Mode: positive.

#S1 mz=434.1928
[285.124, 1000] C16H17N2O3+
[201.102, 435] C12H13N2O+
[170.060, 264] C11H8NO+
[144.081, 244] C10H10N+
[114.055, 240] C5H8NO2+
[70.065, 236] C4H8N+
[159.092, 229] C10H11N2+
[130.065, 224] C9H8N+
[184.076, 204] C12H10NO+
[327.134, 184] C18H19N2O4+
[132.081, 164] C9H10N+
[172.076, 157] C11H10NO+
[302.151, 140] C16H20N3O3+
[116.071, 130] C5H10NO2+
[257.129, 71] C15H17N2O2+
[264.123, 70] C14H18NO4+
[417.166, 69] C21H25N2O7+
[228.102, 66] C14H14NO2+
ID: C21H28N3O7+; most likely C21H27N3O7 as [M+H]+. No structure assigned. Elutes at 189 s.
Ranked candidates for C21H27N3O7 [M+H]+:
NC(Cc1cn(C2OC(CO)C(O)C2O)c2ccccc12)C(=O)N1CCCC1C(=O)O (in silico): 0.16
other: 0.84

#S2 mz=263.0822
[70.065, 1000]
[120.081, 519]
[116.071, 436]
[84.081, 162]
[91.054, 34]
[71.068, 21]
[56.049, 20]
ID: The ion is best explained as C16H11N2O2+. Elutes at 194 s.

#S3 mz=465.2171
[141.102, 1000] C7H13N2O+
[166.053, 557] C5H12NO3S+
[86.096, 500] C5H12N+
[159.092, 344] C10H11N2+
[272.177, 324] C18H24O2+•
[300.172, 275]
[170.060, 217]
[352.134, 215]
[335.108, 201] C19H17N3OS+•
[187.087, 196] C11H11N2O+
[110.071, 167] C5H8N3+
[132.081, 134] C9H10N+
[113.107, 106] C6H13N2+
[271.109, 91]
[75.026, 90] C3H7S+
[74.024, 82] C2H4NO2+
[72.081, 54] C4H10N+
[69.070, 51] C5H9+
ID: C22H33N4O5S+; most likely C22H32N4O5S as [M+H]+. No structure assigned. Elutes at 195 s.
Ranked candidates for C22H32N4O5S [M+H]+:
CCC(C)C(N)C(=O)NC(Cc1c[nH]c2ccccc12)C(=O)NC(CCS(C)=O)C(=O)O (in silico): 0.18
other: 0.82

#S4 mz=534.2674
[306.120, 1000] C13H16N5O4+
[249.098, 605] C11H13N4O3+
[391.209, 493] C18H27N6O4+
[419.204, 356] C19H27N6O5+
[221.103, 176] C10H13N4O2+
[116.071, 99] C5H10NO2+
[223.083, 82] C9H11N4O3+
[278.125, 46] C12H16N5O3+
[110.071, 39]
[534.265, 34] precursor
[288.109, 30]
[373.197, 27]
[176.082, 22]
[229.154, 21]
ID: C24H36N7O7+; most likely C24H35N7O7 as [M+H]+. No structure assigned. Class: Polypeptides. Elutes at 196 s.
Ranked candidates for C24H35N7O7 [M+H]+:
CCC(C)C(NC(=O)CNC(=O)C(Cc1cnc[nH]1)NC(=O)C1CCC(=O)N1)C(=O)N1CCCC1C(=O)O (in silico): 0.07
CC(C)CC(NC(=O)CNC(=O)C(Cc1cnc[nH]1)NC(=O)C1CCC(=O)N1)C(=O)N1CCCC1C(=O)O (in silico): 0.03
other: 0.90

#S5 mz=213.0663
[185.071, 1000] C11H9N2O+
[70.065, 285]
[213.066, 211] precursor
[105.070, 62]
[55.054, 52]
[97.064, 51]
[69.070, 47]
[95.085, 46]
[67.054, 42]
[81.070, 37]
[86.096, 33]
[72.081, 30]
[93.070, 24]
[140.049, 23]
[116.071, 22]
[107.085, 22]
ID: C12H9N2O2+; most likely C12H8N2O2 as [M+H]+. No structure assigned. Elutes at 196 s.
Ranked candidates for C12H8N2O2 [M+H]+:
9H-pyrido[3,4-b]indole-3-carboxylic acid, O=C(O)c1cc2c(cn1)[nH]c1ccccc12: 0.30
9H-Pyrido[3,4-b]indole-1-carboxylic acid, O=C(O)c1nccc2c1[nH]c1ccccc12: 0.05
other: 0.65

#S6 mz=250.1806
[91.054, 1000] C7H7+
[158.118, 174] C8H16NO2+
[58.065, 137] C3H8N+
[250.181, 84] precursor
ID: C15H24NO2+; most likely C15H24NO2 as [M]+. No structure assigned. Elutes at 197 s.
Ranked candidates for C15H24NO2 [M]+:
C[N+](C)(CCCCCC(=O)O)Cc1ccccc1 (in silico): 0.23
other: 0.77

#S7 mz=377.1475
[243.088, 1000] C12H11N4O2+
[377.146, 196] precursor
[69.033, 155] C4H5O+
[172.087, 91] C10H10N3+
[99.044, 69] C5H7O2+
[216.077, 58] C11H10N3O2+
[81.033, 52] C5H5O+
[71.049, 43] C4H7O+
[75.044, 33] C3H7O2+
[72.081, 30]
[200.082, 27] C11H10N3O+
ID: C17H20N4O6, seen as [M+H]+. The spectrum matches Riboflavin, c1c(C)c(C)cc2nc3c(=O)[nH]c(=O)nc-3n(CC(O)C(O)C(O)CO)c12 (MSI level 2). Elutes at 198 s.

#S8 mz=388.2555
[89.060, 1000] C4H9O2+
[133.086, 454] C6H13O3+
[177.113, 46] C8H17O4+
[87.044, 40] C4H7O2+
[371.231, 29]
ID: [M+NH4]+ of C16H34O9: Octaethylene glycol, OCCOCCOCCOCCOCCOCCOCCOCCO. Class: Organooxygen compounds. Elutes at 199 s.
Ranked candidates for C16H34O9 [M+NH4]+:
Octaethylene glycol, OCCOCCOCCOCCOCCOCCOCCOCCO: 0.91
other: 0.09

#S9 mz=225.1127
[151.075, 1000] C9H11O2+
[91.054, 630] C7H7+
[119.049, 314] C8H7O+
[95.049, 80] C6H7O+
[57.033, 37]
[137.060, 36]
[136.052, 33]
[75.044, 29]
ID: C12H17O4+; most likely C12H16O4 as [M+H]+. No structure assigned. Elutes at 199 s.
Ranked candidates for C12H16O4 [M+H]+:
2-(4-hydroxy-3-methoxyphenyl)ethyl propanoate, CCC(=O)OCCc1ccc(O)c(OC)c1: 0.24
other: 0.76

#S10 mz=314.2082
[155.118, 1000] C8H15N2O+
[201.124, 885] C9H17N2O3+
[86.096, 441] C5H12N+
[112.112, 397] C7H14N+
[98.096, 337] C6H12N+
[169.134, 301] C9H17N2O+
[197.129, 180] C10H17N2O2+
[69.070, 167] C5H9+
[72.081, 161] C4H10N+
[58.065, 69] C3H8N+
[141.139, 52] C8H17N2+
[84.081, 46] C5H10N+
[70.065, 44] C4H8N+
[144.102, 28]
[118.086, 25]
[114.055, 25]
[171.092, 24]
[199.086, 23]
ID: C15H28N3O4+; most likely C15H27N3O4 as [M+H]+. No structure assigned. Elutes at 199 s.

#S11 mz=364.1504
[364.151, 1000] precursor
[316.129, 552] C16H18N3O4+
[172.087, 393] C10H10N3+
[298.119, 301] C16H16N3O3+
[346.140, 208] C17H20N3O5+
[218.093, 164] C11H12N3O2+
[232.108, 164] C12H14N3O2+
[190.097, 153] C10H12N3O+
[228.113, 136] C13H14N3O+
[226.097, 96] C13H12N3O+
[70.065, 85] C4H8N+
[159.091, 84] C10H11N2+
[274.118, 76] C14H16N3O3+
[270.124, 72] C15H16N3O2+
[256.108, 65] C14H14N3O2+
[238.097, 60] C14H12N3O+
[175.086, 54] C10H11N2O+
[314.114, 53] C16H16N3O4+
ID: C17H22N3O6+; most likely C17H21N3O6 as [M+H]+. No structure assigned. Elutes at 200 s.
Ranked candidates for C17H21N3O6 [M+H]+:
Cc1cc(NCC(=O)C(O)C(O)C(O)CO)c(=O)n(-c2ccccc2)n1 (in silico): 0.20
other: 0.80

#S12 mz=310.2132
[310.212, 1000] precursor
[167.154, 802] C10H19N2+
[165.138, 680] C10H17N2+
[211.144, 673] C11H19N2O2+
[70.065, 431] C4H8N+
[72.081, 393] C4H10N+
[167.118, 293] C9H15N2O+
[137.071, 276] C7H9N2O+
[184.133, 248] C10H18NO2+
[139.123, 225] C8H15N2+
[264.207, 185] C15H26N3O+
[138.128, 172] C9H16N+
[151.123, 147] C9H15N2+
[128.070, 146] C6H10NO2+
[84.080, 132] C5H10N+
[140.143, 126] C9H18N+
[180.125, 105] C10H16N2O+•
[150.127, 99] C10H16N+
ID: The ion is C16H28N3O3+. Elutes at 202 s.

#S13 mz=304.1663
[72.080, 1000] C4H10N+
[188.071, 762] C11H10NO2+
[146.060, 175] C9H8NO+
[205.097, 152] C11H13N2O2+
[159.092, 44] C10H11N2+
[127.086, 36] C6H11N2O+
[144.081, 29] C10H10N+
[132.081, 23] C9H10N+
ID: C16H21N3O3, [M+H]+: Val-trp or an isomer (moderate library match). CC(C)C(N)C(=O)NC(Cc1c[nH]c2ccccc12)C(=O)O. Elutes at 208 s.

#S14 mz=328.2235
[70.065, 1000] C4H8N+
[72.081, 689] C4H10N+
[183.150, 284] C10H19N2O+
[183.113, 214] C9H15N2O2+
[118.086, 195] C5H12NO2+
[86.096, 100] C5H12N+
[84.044, 74] C4H6NO+
[211.145, 49] C11H19N2O2+
[231.171, 31]
[138.092, 29]
[155.118, 20]
ID: C16H30N3O4+; most likely C16H29N3O4 as [M+H]+. No structure assigned. Elutes at 208 s.

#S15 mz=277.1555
[136.076, 1000] C8H10NO+
[107.049, 492] C7H7O+
[86.096, 327] C5H12N+
[171.113, 130] C8H15N2O2+
[119.049, 92] C8H7O+
[114.091, 84] C6H12NO+
[91.054, 79] C7H7+
[204.139, 78] C13H18NO+
[70.065, 59]
[72.044, 58] C3H6NO+
[121.065, 48] C8H9O+
[84.081, 39] C5H10N+
[249.161, 32] C14H21N2O2+
[147.045, 28] C9H7O2+
[148.076, 25] C9H10NO+
[277.155, 25] precursor
[232.134, 24] C14H18NO2+
[73.040, 20] C2H5N2O+
ID: Cyclo(Tyr-Leu), C15H20N2O3, [M+H]+, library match (level 2). SMILES CC(C)CC1NC(=O)C(Cc2ccc(O)cc2)NC1=O A positional isomer or stereoisomer could give the same spectrum. Elutes at 211 s.

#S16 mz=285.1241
[70.065, 1000] C4H8N+
[114.055, 859] C5H8NO2+
[170.060, 553] C11H8NO+
[144.081, 393] C10H10N+
[130.065, 385] C9H8N+
[172.076, 106] C11H10NO+
[142.065, 34]
[160.076, 31]
[118.065, 30]
[116.070, 22]
ID: The ion is C16H17N2O3+. Elutes at 211 s.

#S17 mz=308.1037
[91.054, 1000] C7H7+
[308.105, 298] precursor
[58.065, 235]
[216.160, 199]
[247.087, 176] C16H11N2O+
[219.093, 84] C15H11N2+
[262.098, 70] C16H12N3O+
[110.060, 67] C6H8NO+
[264.116, 45]
[137.060, 34]
[61.981, 31]
[84.081, 31]
ID: Tentative composition C17H14N3O3+. Elutes at 212 s.

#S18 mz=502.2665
[387.203, 1000] C20H27N4O4+
[116.071, 939] C5H10NO2+
[129.102, 848] C6H13N2O+
[240.135, 841] C11H18N3O3+
[263.139, 817] C14H19N2O3+
[120.081, 741] C8H10N+
[222.124, 613] C11H16N3O2+
[369.192, 573] C20H25N4O3+
[84.081, 403] C5H10N+
[359.208, 256] C19H27N4O3+
[231.149, 237] C14H19N2O+
[304.166, 190] C16H22N3O3+
[70.065, 156] C4H8N+
[502.265, 149] precursor
[241.134, 98] C15H17N2O+
[139.087, 85] C7H11N2O+
[258.160, 51] C15H20N3O+
[186.128, 42] C13H16N+
ID: C25H36N5O6+; most likely C25H35N5O6 as [M+H]+. No structure assigned. Elutes at 214 s.
Ranked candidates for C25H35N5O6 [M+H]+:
NCCCCC(NC(=O)C1CCC(=O)N1)C(=O)NC(Cc1ccccc1)C(=O)N1CCCC1C(=O)O (in silico): 0.20
other: 0.80

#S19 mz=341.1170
[120.081, 1000] C8H10N+
[84.044, 566] C4H6NO+
[231.113, 251] C13H15N2O2+
[166.087, 203] C9H12NO2+
[74.060, 169] C3H8NO+
[176.038, 148] C6H10NO3S+
[148.043, 138] C5H10NO2S+
[277.119, 97] C14H17N2O4+
[259.108, 53] C14H15N2O3+
[203.118, 52] C12H15N2O+
[175.087, 47] C10H11N2O+
[249.124, 47] C13H17N2O3+
[186.092, 40]
[91.054, 34]
[103.054, 33]
[111.055, 30]
[144.081, 29]
[130.065, 23]
ID: C15H21N2O5S+; most likely C15H20N2O5S as [M+H]+. No structure assigned. Elutes at 215 s.
Ranked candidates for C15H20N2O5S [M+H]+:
CS(=O)CCC(NC=O)C(=O)NC(Cc1ccccc1)C(=O)O (in silico): 0.21
other: 0.79

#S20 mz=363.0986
[216.031, 1000] C6H11NNaO4S+
[152.032, 786] C5H7NNaO3+
[299.102, 682]
[227.080, 277] C11H12N2NaO2+
[70.065, 171] C4H8N+
[142.063, 151] C8H9NNa+
[363.098, 89] precursor
[230.081, 70]
[272.078, 70]
[122.071, 66]
[71.068, 61]
[299.134, 50]
[137.022, 49]
[188.035, 47] C5H11NNaO3S+
[70.069, 37]
[81.018, 36]
[72.080, 35]
[233.092, 34]
ID: C15H20N2NaO5S+; most likely C15H20N2O5S as [M+Na]+. No structure assigned. Another ion of the same compound would help confirm this. Elutes at 215 s.

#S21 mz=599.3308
[599.333, 1000] precursor
[439.248, 413]
[183.124, 336] C8H15N4O+
[141.102, 270] C7H13N2O+
[320.173, 251]
[217.135, 190]
[223.119, 168] C10H15N4O2+
[502.277, 145] C24H36N7O5+
[153.102, 144] C8H13N2O+
[180.078, 136] C8H10N3O2+
[181.097, 120] C9H13N2O2+
[152.082, 101] C7H10N3O+
[112.087, 95] C5H10N3+
[195.124, 89] C9H15N4O+
[292.179, 84] C16H24N2O3+•
[397.226, 69]
[263.142, 68]
[467.243, 62]
ID: C29H43N8O6+; most likely C29H42N8O6 as [M+H]+. No structure assigned. Elutes at 217 s.

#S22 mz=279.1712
[86.096, 1000] C5H12N+
[219.058, 445]
[137.023, 237] C7H5O3+
[69.070, 118] C5H9+
[120.081, 112] C8H10N+
[70.065, 106] C4H8N+
[149.024, 102] C8H5O3+
[84.081, 60] C5H10N+
[147.092, 46] C9H11N2+
[201.048, 38]
[173.053, 37]
[193.142, 24]
ID: C15H23N2O3+; most likely C15H22N2O3 as [M+H]+. No structure assigned. Elutes at 226 s.
Ranked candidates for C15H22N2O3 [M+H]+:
H-Ile-Phe, CCC(C)C(N)C(=O)NC(Cc1ccccc1)C(=O)O: 0.14
H-Leu-Phe-OH, CC(C)CC(N)C(=O)NC(Cc1ccccc1)C(=O)O: 0.05
other: 0.81

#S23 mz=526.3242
[183.150, 1000] C10H19N2O+
[413.242, 979]
[211.145, 839] C11H19N2O2+
[316.188, 445]
[86.096, 400] C5H12N+
[98.060, 279] C5H8NO+
[308.198, 172] C18H28O4+•
[526.326, 162] precursor
[126.055, 117] C6H8NO2+
[219.135, 102]
[421.283, 85]
[329.079, 68]
[311.069, 62]
[195.113, 59] C10H15N2O2+
[211.166, 59]
[167.118, 51] C9H15N2O+
[297.897, 50]
[452.437, 42]
ID: C25H44N5O7+; most likely C25H43N5O7 as [M+H]+. No structure assigned. Elutes at 227 s.
Ranked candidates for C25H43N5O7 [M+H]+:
CC(C)CC(N)C(=O)N1CCCC1C(=O)N1CCCC1C(=O)NC(C(=O)NC(C(=O)O)C(C)C)C(C)O (in silico): 0.06
CCC(C)C(N)C(=O)N1CCCC1C(=O)N1CCCC1C(=O)NC(C(=O)NC(C(=O)O)C(C)C)C(C)O (in silico): 0.05
other: 0.89

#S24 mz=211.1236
[70.065, 1000] C4H8N+
[86.096, 375]
[98.060, 147]
[138.128, 98]
[114.091, 67]
[72.044, 50]
[183.149, 48]
[69.070, 37]
[154.074, 35]
[155.154, 27]
ID: C14H15N2+; most likely C14H14N2 as [M+H]+. No structure assigned. Elutes at 230 s.
Ranked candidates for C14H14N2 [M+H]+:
1-propyl-9H-pyrido[3,4-b]indole, CCCc1nccc2c1[nH]c1ccccc12: 0.40
3-Amino-9-ethylcarbazole, CCn1c2ccccc2c2cc(N)ccc21: 0.26
other: 0.34

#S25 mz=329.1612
[211.123, 1000] C14H15N2+
[256.145, 500] C15H18N3O+
[239.118, 386] C15H15N2O+
[286.155, 108] C16H20N3O2+
[212.131, 93]
[257.129, 75] C15H17N2O2+
[137.023, 64] C7H5O3+
[196.100, 61]
[216.113, 58] C12H14N3O+
[213.139, 44] C14H17N2+
[214.098, 33]
[72.081, 21]
[157.076, 21]
ID: Formula C17H20N4O3 ([M+H]+), rings plus double bonds: 10. No structure assigned. Elutes at 231 s.

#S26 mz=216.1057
[198.095, 1000] C10H16NOS+
[126.037, 781] C6H8NS+
[85.011, 488] C4H5S+
[156.048, 337] C7H10NOS+
[157.056, 209]
[84.081, 197] C5H10N+
[121.065, 145] C8H9O+
[167.077, 66]
[138.038, 50] C7H8NS+
[133.929, 43]
[131.170, 40]
[58.953, 35]
[55.054, 33]
[55.934, 31]
ID: C10H18NO2S+; most likely C10H17NO2S as [M+H]+. No structure assigned. Elutes at 232 s.

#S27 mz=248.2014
[91.054, 1000] C7H7+
[156.138, 190] C9H18NO+
[58.065, 168] C3H8N+
[248.202, 96] precursor
[113.096, 37]
[95.085, 25]
ID: C16H26NO+; most likely C16H26NO as [M]+. No structure assigned. Class: Benzene and substituted derivatives. Elutes at 233 s.
Ranked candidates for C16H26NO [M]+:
CC(=O)CCCCC[N+](C)(C)Cc1ccccc1 (in silico): 0.23
other: 0.77

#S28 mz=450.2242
[301.155, 1000] C17H21N2O3+
[144.080, 362] C10H10N+
[159.091, 348] C10H11N2+
[201.102, 303] C12H13N2O+
[130.065, 246] C9H8N+
[318.181, 233] C17H24N3O3+
[343.165, 212] C19H23N2O4+
[132.080, 167] C9H10N+
[184.075, 155] C12H10NO+
[170.060, 154] C11H8NO+
[86.096, 108] C5H12N+
[186.091, 97] C12H12NO+
[360.191, 89] C19H26N3O4+
[172.076, 88] C11H10NO+
[228.102, 61] C14H14NO2+
[433.197, 53] C22H29N2O7+
[183.091, 51] C12H11N2+
[174.091, 47] C11H12NO+
ID: C22H32N3O7+; most likely C22H31N3O7 as [M+H]+. No structure assigned. Elutes at 235 s.
Ranked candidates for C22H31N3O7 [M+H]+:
CC(C)CC(NC(=O)C(N)Cc1cn(C2OC(CO)C(O)C2O)c2ccccc12)C(=O)O (in silico): 0.08
CCC(C)C(NC(=O)C(N)Cc1cn(C2OC(CO)C(O)C2O)c2ccccc12)C(=O)O (in silico): 0.05
other: 0.87

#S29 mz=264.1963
[91.054, 1000] C7H7+
[58.065, 211] C3H8N+
[172.133, 177] C9H18NO2+
[264.197, 100] precursor
ID: C16H26NO2+; most likely C16H26NO2 as [M]+. No structure assigned. Class: Benzene and substituted derivatives. Elutes at 235 s.
Ranked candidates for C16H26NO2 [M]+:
C[N+](C)(CCCCCCC(=O)O)Cc1ccccc1 (in silico): 0.18
other: 0.82

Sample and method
Sample origin: Burkholderia
Mass spectrometer: Orbitrap ID-X
Study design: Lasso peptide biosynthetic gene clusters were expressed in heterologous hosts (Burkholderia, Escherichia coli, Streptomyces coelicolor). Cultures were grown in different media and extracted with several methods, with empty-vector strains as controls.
Method: Orbitrap ID-X LC-MS/MS
Extract: butanol
Medium: M9
Data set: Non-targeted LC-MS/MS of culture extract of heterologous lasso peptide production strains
